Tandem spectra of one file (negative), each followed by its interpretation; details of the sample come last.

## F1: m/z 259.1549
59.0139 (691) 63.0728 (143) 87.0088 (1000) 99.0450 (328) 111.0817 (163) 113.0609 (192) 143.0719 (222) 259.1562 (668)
Ion formula C13H23O5-; adduct and structure open. Estimated probability 1.00. Retention 8.7 min. Collision energy 30.
Peaks: m/z 59.0139 C2H3O2-; m/z 87.0088 C3H3O3- loss of C10H20O2; m/z 99.0450 C5H7O2- loss of C8H16O3; m/z 111.0817 C7H11O- loss of C6H12O4; m/z 113.0609 C6H9O2- loss of C7H14O3; m/z 143.0719 C7H11O3- loss of C6H12O2; m/z 259.1562 C13H23O5- (precursor)

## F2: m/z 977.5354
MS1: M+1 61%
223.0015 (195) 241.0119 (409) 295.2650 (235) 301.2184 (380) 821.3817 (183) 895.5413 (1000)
No confident match or formula. Retention 8.7 min. Collision energy 30.

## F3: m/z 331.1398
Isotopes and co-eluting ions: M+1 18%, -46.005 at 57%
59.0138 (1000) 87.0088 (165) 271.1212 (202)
Ion formula C15H23O8-; adduct and structure open. Estimated probability 0.99. Retention 8.7 min. Collision energy 30.
Peaks: m/z 59.0138 C2H3O2-; m/z 87.0088 C3H3O3-

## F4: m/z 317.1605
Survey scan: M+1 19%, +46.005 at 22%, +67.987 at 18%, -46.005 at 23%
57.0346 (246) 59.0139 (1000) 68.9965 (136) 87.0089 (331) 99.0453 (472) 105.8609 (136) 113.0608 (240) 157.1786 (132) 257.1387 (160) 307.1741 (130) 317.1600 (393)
Ion formula C15H25O7-; adduct and structure open. Estimated probability 0.92. Retention 8.7 min. Collision energy 30.
Peaks: m/z 57.0346 C3H5O-; m/z 59.0139 C2H3O2-; m/z 87.0089 C3H3O3-; m/z 99.0453 C5H7O2-; m/z 113.0608 C6H9O2-; m/z 257.1387 C13H21O5- loss of C2H4O2; m/z 317.1600 C15H25O7- (precursor)

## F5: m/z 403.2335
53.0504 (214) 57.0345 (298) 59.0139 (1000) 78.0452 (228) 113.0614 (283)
Ion formula C20H35O8-; adduct and structure open. Estimated probability 0.97. Retention 8.7 min. Collision energy 30.
Peaks: m/z 57.0345 C3H5O-; m/z 59.0139 C2H3O2-; m/z 113.0614 C6H9O2-

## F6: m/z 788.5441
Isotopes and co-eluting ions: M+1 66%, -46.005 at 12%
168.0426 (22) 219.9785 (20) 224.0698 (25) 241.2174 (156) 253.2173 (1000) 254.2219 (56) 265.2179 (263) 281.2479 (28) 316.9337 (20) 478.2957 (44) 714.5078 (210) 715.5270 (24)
PC 16:1_16:1, C40H76NO8P, [M+CH3COO]-; phosphatidylcholine by its class-specific fragments. Double-bond positions are not determined. Retention 8.7 min. Collision energy 30.
Peaks: m/z 241.2174 C15H29O2-; m/z 253.2173 C16H29O2-; m/z 265.2179 C17H29O2-; m/z 714.5078 C39H73NO8P- loss of C3H6O2

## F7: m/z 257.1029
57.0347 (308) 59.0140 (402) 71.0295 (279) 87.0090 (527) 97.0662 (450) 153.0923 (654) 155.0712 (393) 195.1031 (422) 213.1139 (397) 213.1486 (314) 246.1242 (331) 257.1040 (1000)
Ion formula C12H17O6-; adduct and structure open. Estimated probability 0.99. Retention 8.7 min. Collision energy 30.
Peaks: m/z 57.0347 C3H5O-; m/z 59.0140 C2H3O2- loss of C10H14O4; m/z 87.0090 C3H3O3- loss of C9H14O3; m/z 97.0662 C6H9O- loss of C6H8O5; m/z 153.0923 C9H13O2- loss of C3H4O4; m/z 155.0712 C8H11O3- loss of C4H6O3; m/z 195.1031 C11H15O3- loss of CH2O3; m/z 213.1139 C11H17O4- loss of CO2; m/z 257.1040 C12H17O6- (precursor)

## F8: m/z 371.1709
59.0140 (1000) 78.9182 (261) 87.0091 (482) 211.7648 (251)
Ion formula C18H27O8-; adduct and structure open. Estimated probability 0.92. Retention 8.7 min. Collision energy 30.
Peaks: m/z 59.0140 C2H3O2-; m/z 87.0091 C3H3O3-

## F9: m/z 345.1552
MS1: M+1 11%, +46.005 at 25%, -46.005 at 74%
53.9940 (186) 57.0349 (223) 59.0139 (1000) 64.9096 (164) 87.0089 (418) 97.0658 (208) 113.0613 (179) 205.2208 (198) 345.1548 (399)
Ion formula C16H25O8-; adduct and structure open. Estimated probability 0.97. Retention 8.6 min. Collision energy 30.
Peaks: m/z 57.0349 C3H5O-; m/z 59.0139 C2H3O2-; m/z 87.0089 C3H3O3-; m/z 97.0658 C6H9O-; m/z 113.0613 C6H9O2-; m/z 345.1548 C16H25O8- (precursor)

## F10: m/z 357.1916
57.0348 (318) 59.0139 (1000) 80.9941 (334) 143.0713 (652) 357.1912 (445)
Ion formula C18H29O7-; adduct and structure open. Estimated probability 0.99. Retention 8.7 min. Collision energy 30.
Peaks: m/z 57.0348 C3H5O-; m/z 59.0139 C2H3O2-; m/z 143.0713 C7H11O3-; m/z 357.1912 C18H29O7- (precursor)

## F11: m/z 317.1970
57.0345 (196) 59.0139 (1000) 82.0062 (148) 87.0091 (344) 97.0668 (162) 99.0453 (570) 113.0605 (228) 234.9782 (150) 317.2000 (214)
Ion formula C16H29O6-; adduct and structure open. Estimated probability 0.98. Retention 8.7 min. Collision energy 30.
Peaks: m/z 57.0345 C3H5O-; m/z 59.0139 C2H3O2-; m/z 82.0062 C4H2O2-•; m/z 87.0091 C3H3O3-; m/z 97.0668 C6H9O-; m/z 99.0453 C5H7O2-; m/z 113.0605 C6H9O2-; m/z 317.2000 C16H29O6- (precursor)

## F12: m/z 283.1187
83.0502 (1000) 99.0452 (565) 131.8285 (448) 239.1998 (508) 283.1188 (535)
Ion formula C14H19O6-; adduct and structure open. Estimated probability 0.90. Retention 8.7 min. Collision energy 30.
Peaks: m/z 83.0502 C5H7O-; m/z 99.0452 C5H7O2- loss of C9H12O4; m/z 283.1188 C14H19O6- (precursor)

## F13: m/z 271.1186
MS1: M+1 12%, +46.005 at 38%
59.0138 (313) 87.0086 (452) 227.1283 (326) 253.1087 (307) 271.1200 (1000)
Ion formula C13H19O6-; adduct and structure open. Estimated probability 0.99. Retention 8.7 min. Collision energy 30.
Ranked candidates for C13H20O6 [M-H]-: Asperitaconic acid B, C=C(C(=O)O)C(CCCCCCOC(C)=O)C(=O)O (0.17); Cylindrolactone A, CC1CCC(=O)CC(CC(O)C(=O)O)CCC(=O)O1 (0.10); other (0.73)
Peaks: m/z 59.0138 C2H3O2-; m/z 87.0086 C3H3O3- loss of C10H16O3; m/z 227.1283 C12H19O4- loss of CO2; m/z 253.1087 C13H17O5- loss of H2O; m/z 271.1200 C13H19O6- (precursor)

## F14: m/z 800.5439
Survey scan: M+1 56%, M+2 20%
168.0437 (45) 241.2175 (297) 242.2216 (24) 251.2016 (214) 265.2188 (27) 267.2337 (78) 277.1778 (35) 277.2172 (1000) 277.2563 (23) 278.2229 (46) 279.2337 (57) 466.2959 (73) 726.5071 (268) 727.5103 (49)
PC 15:0_18:3, C41H76NO8P, [M+CH3COO]-; phosphatidylcholine by its class-specific fragments. Retention 8.7 min. Collision energy 30.
Peaks: m/z 168.0437 C4H11NO4P-; m/z 241.2175 C15H29O2-; m/z 251.2016 C16H27O2-; m/z 267.2337 C17H31O2-; m/z 277.2172 C18H29O2-; m/z 279.2337 C18H31O2-; m/z 726.5071 C40H73NO8P- loss of C3H6O2

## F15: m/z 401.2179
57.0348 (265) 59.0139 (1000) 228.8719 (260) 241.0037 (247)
Ion formula C20H33O8-; adduct and structure open. Estimated probability 1.00. Retention 8.7 min. Collision energy 30.
Peaks: m/z 57.0348 C3H5O-; m/z 59.0139 C2H3O2-

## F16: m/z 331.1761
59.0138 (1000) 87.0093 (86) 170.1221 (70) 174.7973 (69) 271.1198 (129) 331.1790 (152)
Ion formula C16H27O7-; adduct and structure open. Estimated probability 0.98. Retention 8.7 min. Collision energy 30.
Peaks: m/z 59.0138 C2H3O2-; m/z 87.0093 C3H3O3-; m/z 271.1198 C13H19O6- loss of C3H8O; m/z 331.1790 C16H27O7- (precursor)

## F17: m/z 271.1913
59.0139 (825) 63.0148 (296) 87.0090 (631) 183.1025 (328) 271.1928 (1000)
Ion formula C15H27O4-; adduct and structure open. Estimated probability 0.99. Retention 8.7 min. Collision energy 30.
Peaks: m/z 59.0139 C2H3O2-; m/z 87.0090 C3H3O3- loss of C12H24O; m/z 183.1025 C10H15O3- loss of C5H12O; m/z 271.1928 C15H27O4- (precursor)

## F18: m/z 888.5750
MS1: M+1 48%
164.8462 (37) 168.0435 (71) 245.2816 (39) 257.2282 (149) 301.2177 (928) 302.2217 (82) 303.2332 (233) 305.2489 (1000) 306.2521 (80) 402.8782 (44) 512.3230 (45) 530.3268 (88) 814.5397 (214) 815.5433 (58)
[M+CH3COO]- of PC 20:3_20:5, C48H80NO8P (rule-based lipid annotation). Retention 8.7 min. Collision energy 30.
Peaks: m/z 168.0435 C4H11NO4P-; m/z 257.2282 C19H29-; m/z 301.2177 C20H29O2-; m/z 303.2332 C20H31O2-; m/z 305.2489 C20H33O2-; m/z 530.3268 C27H49NO7P-; m/z 814.5397 C47H77NO8P- loss of C3H6O2

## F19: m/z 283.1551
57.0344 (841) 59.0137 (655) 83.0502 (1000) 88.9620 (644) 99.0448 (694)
Ion formula C15H23O5-; adduct and structure open. Estimated probability 0.99. Retention 8.6 min. Collision energy 30.
Peaks: m/z 57.0344 C3H5O-; m/z 59.0137 C2H3O2-; m/z 83.0502 C5H7O-; m/z 99.0448 C5H7O2- loss of C10H16O3

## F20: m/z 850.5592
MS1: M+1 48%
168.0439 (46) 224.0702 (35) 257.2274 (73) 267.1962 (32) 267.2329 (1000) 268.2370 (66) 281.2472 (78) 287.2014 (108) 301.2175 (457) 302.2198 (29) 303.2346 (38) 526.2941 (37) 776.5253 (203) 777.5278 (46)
Fragments are those of a phosphatidylcholine. Mass fits PC 17:1_20:5, C45H78NO8P, as [M+CH3COO]-. Chain lengths come from the fragments; sn-positions and double-bond positions are open. Retention 8.7 min. Collision energy 30.
Peaks: m/z 168.0439 C4H11NO4P-; m/z 257.2274 C19H29-; m/z 267.2329 C17H31O2-; m/z 287.2014 C19H27O2-; m/z 301.2175 C20H29O2-; m/z 776.5253 C44H75NO8P- loss of C3H6O2

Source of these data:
Source: Caenorhabditis elegans
Acquired on: Thermo Orbitrap ID-X Tribrid
Study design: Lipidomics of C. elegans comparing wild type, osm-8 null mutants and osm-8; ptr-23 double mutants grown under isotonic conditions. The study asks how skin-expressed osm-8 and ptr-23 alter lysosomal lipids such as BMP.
Run details: genotype: osm-8(dr170) mutant; time: day 1 adult; medium: NGM plates with OP50, 51 mM NaCl; method: negative mode lipidomics, C18; material: whole worms (day 1 adults)
Title: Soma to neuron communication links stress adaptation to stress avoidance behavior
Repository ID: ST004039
